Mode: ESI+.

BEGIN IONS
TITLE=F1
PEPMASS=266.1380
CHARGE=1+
133.0890 14 C9H11N+•
148.1120 75 C10H14N+
160.1119 86 C11H14N+
162.1286 18
192.1381 100 C12H18NO+ (loss of C2H2O3)
206.1168 60 C12H16NO2+ (loss of C2H4O2)
220.1333 68 C13H18NO2+ (loss of CH2O2)
END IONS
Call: Level 2: C14H19NO4 | [M+H]+ | COCC(=O)N(c1c(C)cccc1C)C(C)C(=O)O Regioisomers cannot be ruled out by MS2. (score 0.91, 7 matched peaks).

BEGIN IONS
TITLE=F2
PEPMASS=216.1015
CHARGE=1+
68.0239 3
79.0053 3
96.0552 9 C4H6N3+
104.0006 12
105.9976 3
132.0320 9 C4H7ClN3+ (loss of C4H8N2)
134.0292 3
138.0779 3
146.0226 9
174.0537 100 C5H9ClN5+ (loss of C3H6)
175.0561 4
176.0511 29
216.1010 64 precursor
END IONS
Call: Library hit: Atrazine; C8H14ClN5; [M+H]+; CCNc1nc(Cl)nc(NC(C)C)n1. Class: Organoheterocyclic compounds > Triazines. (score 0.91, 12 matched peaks).

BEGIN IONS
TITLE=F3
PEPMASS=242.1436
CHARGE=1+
91.0322 3
96.0554 3
116.0274 2 C3H6N3S+
138.0771 3 C5H8N5+
144.0587 2 C5H10N3S+ (loss of C5H10N2)
158.0493 4
186.0806 100 C6H12N5S+ (*Nc1nc(NCC)nc(SC)n1)
187.0823 6
188.0768 3
242.1436 22 precursor
END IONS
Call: [M+H]+ of Terbutryn (C10H19N5S); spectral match. CCNc1nc(NC(C)(C)C)nc(SC)n1. Belongs to Organoheterocyclic compounds / Triazines. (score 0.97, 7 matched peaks).
